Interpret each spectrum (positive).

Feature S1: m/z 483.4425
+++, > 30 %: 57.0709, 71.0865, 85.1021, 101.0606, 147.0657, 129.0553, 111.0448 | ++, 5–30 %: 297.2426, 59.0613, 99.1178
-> Likely formula C30H58O4 ([M+H]+, ion C30H59O4+). (p = 0.98). RT 16.8 min.
Possible structures for C30H58O4 [M+H]+ (probability): bis(10-methylundecyl) hexanedioate, CC(C)CCCCCCCCCOC(=O)CCCCC(=O)OCCCCCCCCCC(C)C 0.24 | didodecyl hexanedioate, CCCCCCCCCCCCOC(=O)CCCCC(=O)OCCCCCCCCCCCC 0.09 | bis(2-ethyldecyl) hexanedioate, CCCCCCCCC(CC)COC(=O)CCCCC(=O)OCC(CC)CCCCCCCC 0.05 | bis(2-butyloctyl) hexanedioate, CCCCCCC(CCCC)COC(=O)CCCCC(=O)OCC(CCCC)CCCCCC 0.04 | something else 0.58

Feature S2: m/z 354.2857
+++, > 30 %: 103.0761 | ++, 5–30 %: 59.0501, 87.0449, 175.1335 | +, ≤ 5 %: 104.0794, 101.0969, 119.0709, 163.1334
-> Assigned ions: 175.1335 C9H19O3+, 103.0761 C5H11O2+, 87.0449 C4H7O2+, 59.0501 C3H7O+. Likely formula C17H36O6 ([M+NH4]+, ion C17H40NO6+). Class: Organooxygen compounds. (p = 0.95). RT 16.9 min.
Possible structures for C17H36O6 [M+NH4]+ (probability): CCCCOCCOCCOCOCCOCCOCCCC 0.42 | something else 0.58

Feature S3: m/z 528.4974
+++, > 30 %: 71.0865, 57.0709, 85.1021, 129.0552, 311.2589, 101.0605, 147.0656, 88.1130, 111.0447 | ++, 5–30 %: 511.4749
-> Fragment formulas: 85.1021 C6H13+, 71.0865 C5H11+, 57.0709 C4H9+. The ion is C32H66NO4+. Class: Fatty Acyls. (p = 1.00). RT 16.9 min.

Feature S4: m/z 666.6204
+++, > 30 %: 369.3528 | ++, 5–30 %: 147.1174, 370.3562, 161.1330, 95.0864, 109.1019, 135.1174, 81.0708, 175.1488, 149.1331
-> Peaks explained: 369.3528 C27H45+, 161.1330 C12H17+, 147.1174 C11H15+, 95.0864 C7H11+. Level 3: CE 18:2 | C45H76O2 | [M+NH4]+. RT 16.9 min.

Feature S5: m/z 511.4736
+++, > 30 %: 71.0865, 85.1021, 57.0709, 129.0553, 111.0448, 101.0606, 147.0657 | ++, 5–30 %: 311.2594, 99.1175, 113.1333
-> Fragment formulas: 85.1021 C6H13+, 71.0865 C5H11+, 57.0709 C4H9+. The ion is C32H63O4+. Class: Fatty Acyls. (p = 0.99). RT 16.9 min.

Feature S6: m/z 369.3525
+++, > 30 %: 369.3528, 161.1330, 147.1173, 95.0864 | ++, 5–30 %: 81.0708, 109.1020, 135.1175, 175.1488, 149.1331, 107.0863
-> Peaks explained: 161.1330 C12H17+, 147.1173 C11H15+, 135.1175 C10H15+, 109.1020 C8H13+, 95.0864 C7H11+, 81.0708 C6H9+. The ion is C27H45+. Possibly formed in the source. (p = 1.00). RT 16.9 min.

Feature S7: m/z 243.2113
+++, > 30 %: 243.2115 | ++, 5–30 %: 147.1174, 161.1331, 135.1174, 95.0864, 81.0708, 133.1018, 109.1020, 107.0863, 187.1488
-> Main product ions: 161.1331 C12H17+, 147.1174 C11H15+, 135.1174 C10H15+, 95.0864 C7H11+. The ion is C18H27+. (p = 1.00). RT 16.9 min.

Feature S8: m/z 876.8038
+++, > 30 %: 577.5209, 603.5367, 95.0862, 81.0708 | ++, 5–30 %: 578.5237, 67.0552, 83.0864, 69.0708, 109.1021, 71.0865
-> Assigned ions: 603.5367 C39H71O4+, 577.5209 C37H69O4+, 95.0862 C7H11+, 83.0864 C6H11+, 81.0708 C6H9+, 67.0552 C5H7+. Level 3: TG 52:2 | C55H102O6 | [M+NH4]+. RT 16.9 min.

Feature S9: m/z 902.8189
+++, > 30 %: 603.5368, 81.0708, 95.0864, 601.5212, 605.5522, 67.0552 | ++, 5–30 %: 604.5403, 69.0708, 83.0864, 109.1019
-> Main product ions: 603.5368 C39H71O4+, 95.0864 C7H11+, 81.0708 C6H9+. Level 3: TG 54:3 | C57H104O6 | [M+NH4]+. RT 17.0 min.

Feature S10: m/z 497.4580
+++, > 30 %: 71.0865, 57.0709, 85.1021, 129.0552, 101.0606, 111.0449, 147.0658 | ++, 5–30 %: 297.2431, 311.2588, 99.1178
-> Main product ions: 129.0552 C6H9O3+, 85.1021 C6H13+, 71.0865 C5H11+, 57.0709 C4H9+. The ion is C31H61O4+. (p = 0.99). RT 17.0 min.

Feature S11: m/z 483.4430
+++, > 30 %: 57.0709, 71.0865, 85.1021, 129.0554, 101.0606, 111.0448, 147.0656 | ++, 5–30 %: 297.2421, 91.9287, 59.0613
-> Assigned ions: 129.0554 C6H9O3+, 111.0448 C6H7O2+, 101.0606 C5H9O2+, 85.1021 C6H13+, 71.0865 C5H11+, 57.0709 C4H9+. Likely formula C30H58O4 ([M+H]+, ion C30H59O4+). (p = 0.98). RT 17.0 min.
Possible structures for C30H58O4 [M+H]+ (probability): bis(10-methylundecyl) hexanedioate, CC(C)CCCCCCCCCOC(=O)CCCCC(=O)OCCCCCCCCCC(C)C 0.24 | didodecyl hexanedioate, CCCCCCCCCCCCOC(=O)CCCCC(=O)OCCCCCCCCCCCC 0.09 | bis(2-ethyldecyl) hexanedioate, CCCCCCCCC(CC)COC(=O)CCCCC(=O)OCC(CC)CCCCCCCC 0.05 | bis(2-butyloctyl) hexanedioate, CCCCCCC(CCCC)COC(=O)CCCCC(=O)OCC(CCCC)CCCCCC 0.04 | something else 0.58

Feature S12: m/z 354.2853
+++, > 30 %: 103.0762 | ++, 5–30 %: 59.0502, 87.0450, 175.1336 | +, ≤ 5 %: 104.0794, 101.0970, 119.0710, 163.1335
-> Assigned ions: 103.0762 C5H11O2+, 87.0450 C4H7O2+, 59.0502 C3H7O+. Likely formula C17H36O6 ([M+NH4]+, ion C17H40NO6+). (p = 0.95). RT 17.0 min.
Possible structures for C17H36O6 [M+NH4]+ (probability): CCCCOCCOCCOCOCCOCCOCCCC 0.42 | something else 0.58

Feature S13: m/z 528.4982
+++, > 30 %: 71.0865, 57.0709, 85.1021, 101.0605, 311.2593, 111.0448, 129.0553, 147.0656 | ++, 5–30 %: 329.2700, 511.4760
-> Main product ions: 129.0553 C6H9O3+, 111.0448 C6H7O2+, 101.0605 C5H9O2+, 85.1021 C6H13+, 71.0865 C5H11+, 57.0709 C4H9+. Likely formula C32H62O4 ([M+NH4]+, ion C32H66NO4+). (p = 0.99). RT 17.0 min.
Possible structures for C32H62O4 [M+NH4]+ (probability): bis(11-methyldodecyl) hexanedioate, CC(C)CCCCCCCCCCOC(=O)CCCCC(=O)OCCCCCCCCCCC(C)C 0.23 | ditridecyl hexanedioate, CCCCCCCCCCCCCOC(=O)CCCCC(=O)OCCCCCCCCCCCCC 0.06 | bis(3-butylnonyl) hexanedioate, CCCCCCC(CCCC)CCOC(=O)CCCCC(=O)OCCC(CCCC)CCCCCC 0.05 | something else 0.66

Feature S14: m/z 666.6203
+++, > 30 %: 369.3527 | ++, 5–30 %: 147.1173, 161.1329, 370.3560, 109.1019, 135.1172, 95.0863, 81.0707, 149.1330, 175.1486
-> Main product ions: 369.3527 C27H45+, 161.1329 C12H17+, 147.1173 C11H15+, 135.1172 C10H15+, 109.1019 C8H13+, 95.0863 C7H11+. [M+NH4]+ of CE 18:2, C45H76O2 (rule-based lipid annotation). RT 17.0 min.

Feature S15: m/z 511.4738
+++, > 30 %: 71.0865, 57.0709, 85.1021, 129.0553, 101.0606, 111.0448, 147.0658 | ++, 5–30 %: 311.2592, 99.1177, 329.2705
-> The ion is C32H63O4+. Class: Fatty Acyls. (p = 0.99). RT 17.1 min.

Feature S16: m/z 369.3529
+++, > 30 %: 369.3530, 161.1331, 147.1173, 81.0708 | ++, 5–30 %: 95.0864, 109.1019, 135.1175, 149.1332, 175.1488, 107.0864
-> Main product ions: 161.1331 C12H17+, 147.1173 C11H15+. The ion is C27H45+. Possibly formed in the source. (p = 1.00). RT 17.1 min.

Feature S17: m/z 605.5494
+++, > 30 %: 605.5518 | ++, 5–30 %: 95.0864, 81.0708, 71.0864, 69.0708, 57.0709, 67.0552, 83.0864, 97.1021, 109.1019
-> Main product ions: 95.0864 C7H11+, 81.0708 C6H9+, 71.0864 C5H11+, 69.0708 C5H9+, 67.0552 C5H7+, 57.0709 C4H9+. Likely formula C39H74O5 ([M+H-H2O]+, ion C39H73O4+). (p = 0.95). RT 17.1 min.

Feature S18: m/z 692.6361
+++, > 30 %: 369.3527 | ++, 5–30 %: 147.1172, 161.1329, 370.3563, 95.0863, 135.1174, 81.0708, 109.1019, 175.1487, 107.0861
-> Fragments: 369.3527 C27H45+, 161.1329 C12H17+, 147.1172 C11H15+, 95.0863 C7H11+. cholesteryl ester; CE 20:3; C47H78O2; [M+NH4]+. RT 17.1 min.

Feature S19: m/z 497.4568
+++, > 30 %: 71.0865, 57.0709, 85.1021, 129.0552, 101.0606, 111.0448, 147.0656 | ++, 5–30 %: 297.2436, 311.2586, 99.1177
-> Peaks explained: 71.0865 C5H11+, 57.0709 C4H9+. The ion is C31H61O4+. (p = 0.98). RT 17.1 min.

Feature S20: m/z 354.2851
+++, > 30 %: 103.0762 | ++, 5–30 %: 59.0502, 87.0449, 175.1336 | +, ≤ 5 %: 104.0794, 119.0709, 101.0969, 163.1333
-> Fragments: 175.1336 C9H19O3+, 103.0762 C5H11O2+, 87.0449 C4H7O2+, 59.0502 C3H7O+. Likely formula C17H36O6 ([M+NH4]+, ion C17H40NO6+). (p = 0.95). RT 17.2 min.
Possible structures for C17H36O6 [M+NH4]+ (probability): CCCCOCCOCCOCOCCOCCOCCCC 0.42 | something else 0.58

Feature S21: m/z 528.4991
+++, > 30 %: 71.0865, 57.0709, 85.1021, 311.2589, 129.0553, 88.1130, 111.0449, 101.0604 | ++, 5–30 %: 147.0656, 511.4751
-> Fragment formulas: 85.1021 C6H13+, 71.0865 C5H11+, 57.0709 C4H9+. The ion is C32H66NO4+. Class: Fatty Acyls. (p = 1.00). RT 17.2 min.

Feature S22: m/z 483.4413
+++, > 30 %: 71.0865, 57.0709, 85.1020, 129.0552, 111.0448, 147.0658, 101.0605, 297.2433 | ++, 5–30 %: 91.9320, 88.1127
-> Peaks explained: 129.0552 C6H9O3+, 85.1020 C6H13+, 71.0865 C5H11+, 57.0709 C4H9+. Likely formula C30H58O4 ([M+H]+, ion C30H59O4+). Class: Fatty Acyls. (p = 0.98). RT 17.2 min.
Possible structures for C30H58O4 [M+H]+ (probability): bis(10-methylundecyl) hexanedioate, CC(C)CCCCCCCCCOC(=O)CCCCC(=O)OCCCCCCCCCC(C)C 0.24 | didodecyl hexanedioate, CCCCCCCCCCCCOC(=O)CCCCC(=O)OCCCCCCCCCCCC 0.09 | bis(2-ethyldecyl) hexanedioate, CCCCCCCCC(CC)COC(=O)CCCCC(=O)OCC(CC)CCCCCCCC 0.05 | bis(2-butyloctyl) hexanedioate, CCCCCCC(CCCC)COC(=O)CCCCC(=O)OCC(CCCC)CCCCCC 0.04 | something else 0.58

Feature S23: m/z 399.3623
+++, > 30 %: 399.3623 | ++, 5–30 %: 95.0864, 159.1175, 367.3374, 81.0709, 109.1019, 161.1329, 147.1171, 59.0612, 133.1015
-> Main product ions: 367.3374 C27H43+, 159.1175 C12H15+, 95.0864 C7H11+, 81.0709 C6H9+. The ion is C28H47O+. Possibly formed in the source. (p = 0.99). RT 17.2 min.

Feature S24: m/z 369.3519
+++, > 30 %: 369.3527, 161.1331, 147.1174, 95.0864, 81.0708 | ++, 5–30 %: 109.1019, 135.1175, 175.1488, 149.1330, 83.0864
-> Fragment formulas: 161.1331 C12H17+, 147.1174 C11H15+, 135.1175 C10H15+, 109.1019 C8H13+, 95.0864 C7H11+, 81.0708 C6H9+. The ion is C27H45+. Possibly formed in the source. (p = 1.00). RT 17.2 min.

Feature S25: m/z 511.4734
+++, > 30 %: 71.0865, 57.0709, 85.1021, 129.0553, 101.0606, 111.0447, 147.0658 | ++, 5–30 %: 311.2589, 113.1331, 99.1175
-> Fragment formulas: 85.1021 C6H13+, 71.0865 C5H11+, 57.0709 C4H9+. The ion is C32H63O4+. (p = 0.99). RT 17.2 min.

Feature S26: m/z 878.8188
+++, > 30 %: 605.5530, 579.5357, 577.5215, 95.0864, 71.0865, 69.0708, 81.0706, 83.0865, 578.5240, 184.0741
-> Peaks explained: 605.5530 C39H73O4+, 579.5357 C37H71O4+. Level 3: TG 52:1 | C55H104O6 | [M+NH4]+. RT 17.2 min.

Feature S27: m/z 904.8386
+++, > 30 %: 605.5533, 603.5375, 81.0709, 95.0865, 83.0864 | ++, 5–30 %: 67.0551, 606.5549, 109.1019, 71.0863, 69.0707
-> Peaks explained: 605.5533 C39H73O4+, 603.5375 C39H71O4+. Level 3: TG 54:2 | C57H106O6 | [M+NH4]+. RT 17.3 min.

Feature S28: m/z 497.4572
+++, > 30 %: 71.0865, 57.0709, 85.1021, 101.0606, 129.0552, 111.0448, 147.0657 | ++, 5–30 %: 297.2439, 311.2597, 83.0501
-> Assigned ions: 71.0865 C5H11+, 57.0709 C4H9+. The ion is C31H61O4+. Class: Fatty Acyls. (p = 0.99). RT 17.3 min.

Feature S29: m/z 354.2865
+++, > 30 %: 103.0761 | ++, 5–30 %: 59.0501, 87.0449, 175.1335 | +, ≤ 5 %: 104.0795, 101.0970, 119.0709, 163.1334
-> Fragments: 175.1335 C9H19O3+, 103.0761 C5H11O2+, 87.0449 C4H7O2+, 59.0501 C3H7O+. Likely formula C17H36O6 ([M+NH4]+, ion C17H40NO6+). (p = 0.95). RT 17.3 min.
Possible structures for C17H36O6 [M+NH4]+ (probability): CCCCOCCOCCOCOCCOCCOCCCC 0.42 | something else 0.58

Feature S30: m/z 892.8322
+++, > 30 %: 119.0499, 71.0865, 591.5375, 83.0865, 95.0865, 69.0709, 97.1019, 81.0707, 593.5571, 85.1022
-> Main product ions: 591.5375 C38H71O4+, 119.0499 C8H7O+, 83.0865 C6H11+, 71.0865 C5H11+. Level 3: TG 53:1 | C56H106O6 | [M+NH4]+. Only the total of carbons and double bonds is known. RT 17.3 min.

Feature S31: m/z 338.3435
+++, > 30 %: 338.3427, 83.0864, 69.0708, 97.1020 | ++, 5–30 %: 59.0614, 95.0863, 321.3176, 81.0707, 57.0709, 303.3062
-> Fragments: 321.3176 C22H41O+, 97.1020 C7H13+, 95.0863 C7H11+, 83.0864 C6H11+, 81.0707 C6H9+, 69.0708 C5H9+. Likely formula C22H43NO ([M+H]+, ion C22H44NO+). (p = 0.79). RT 17.3 min.

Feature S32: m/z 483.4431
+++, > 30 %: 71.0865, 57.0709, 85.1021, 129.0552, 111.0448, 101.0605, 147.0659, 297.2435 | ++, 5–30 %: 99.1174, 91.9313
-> Fragment formulas: 129.0552 C6H9O3+, 85.1021 C6H13+, 71.0865 C5H11+, 57.0709 C4H9+. Likely formula C30H58O4 ([M+H]+, ion C30H59O4+). Class: Fatty Acyls. (p = 0.98). RT 17.3 min.
Possible structures for C30H58O4 [M+H]+ (probability): bis(10-methylundecyl) hexanedioate, CC(C)CCCCCCCCCOC(=O)CCCCC(=O)OCCCCCCCCCC(C)C 0.24 | didodecyl hexanedioate, CCCCCCCCCCCCOC(=O)CCCCC(=O)OCCCCCCCCCCCC 0.09 | bis(2-ethyldecyl) hexanedioate, CCCCCCCCC(CC)COC(=O)CCCCC(=O)OCC(CC)CCCCCCCC 0.05 | bis(2-butyloctyl) hexanedioate, CCCCCCC(CCCC)COC(=O)CCCCC(=O)OCC(CCCC)CCCCCC 0.04 | something else 0.58

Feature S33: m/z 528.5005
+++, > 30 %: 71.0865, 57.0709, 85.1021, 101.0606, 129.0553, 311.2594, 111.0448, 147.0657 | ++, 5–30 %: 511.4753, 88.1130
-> Fragment formulas: 71.0865 C5H11+, 57.0709 C4H9+. The ion is C32H66NO4+. Class: Fatty Acyls. (p = 1.00). RT 17.3 min.

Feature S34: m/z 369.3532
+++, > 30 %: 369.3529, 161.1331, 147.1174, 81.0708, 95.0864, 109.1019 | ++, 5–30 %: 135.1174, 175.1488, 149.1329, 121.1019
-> The ion is C27H45+. Possibly formed in the source. (p = 1.00). RT 17.3 min.

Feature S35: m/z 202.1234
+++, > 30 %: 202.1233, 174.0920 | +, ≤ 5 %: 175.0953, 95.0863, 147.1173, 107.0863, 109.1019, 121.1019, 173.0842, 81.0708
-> Assigned ions: 174.0920 C11H12NO+, 147.1173 C11H15+, 121.1019 C9H13+, 109.1019 C8H13+, 107.0863 C8H11+, 95.0863 C7H11+. Likely formula C13H15NO ([M+H]+, ion C13H16NO+). (p = 0.84). RT 17.4 min.
Possible structures for C13H15NO [M+H]+ (probability): 6-ethoxy-2,4-dimethylquinoline, CCOc1ccc2nc(C)cc(C)c2c1 0.45 | something else 0.55

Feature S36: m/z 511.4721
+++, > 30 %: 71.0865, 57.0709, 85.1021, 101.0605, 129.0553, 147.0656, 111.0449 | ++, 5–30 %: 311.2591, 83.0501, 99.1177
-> Fragments: 101.0605 C5H9O2+, 85.1021 C6H13+, 71.0865 C5H11+, 57.0709 C4H9+. The ion is C32H63O4+. (p = 0.99). RT 17.4 min.

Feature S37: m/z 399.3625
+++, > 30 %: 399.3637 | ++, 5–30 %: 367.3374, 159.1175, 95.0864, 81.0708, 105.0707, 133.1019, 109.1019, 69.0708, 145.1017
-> Assigned ions: 367.3374 C27H43+, 159.1175 C12H15+, 95.0864 C7H11+. The ion is C28H47O+. (p = 0.99). RT 17.4 min.

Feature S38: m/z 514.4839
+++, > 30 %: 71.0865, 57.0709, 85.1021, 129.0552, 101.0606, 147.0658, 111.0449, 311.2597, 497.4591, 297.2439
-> Main product ions: 147.0658 C6H11O4+, 129.0552 C6H9O3+, 101.0606 C5H9O2+, 85.1021 C6H13+, 71.0865 C5H11+, 57.0709 C4H9+. The ion is C31H64NO4+. (p = 1.00). RT 17.4 min.

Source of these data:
Sample origin: Homo sapiens
Mass spectrometer: Q-Exactive
Preparation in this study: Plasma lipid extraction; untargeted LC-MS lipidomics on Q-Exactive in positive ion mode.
Method: positive mode LC-MS, Q-Exactive
Clinical group: normal control
Material: plasma
Data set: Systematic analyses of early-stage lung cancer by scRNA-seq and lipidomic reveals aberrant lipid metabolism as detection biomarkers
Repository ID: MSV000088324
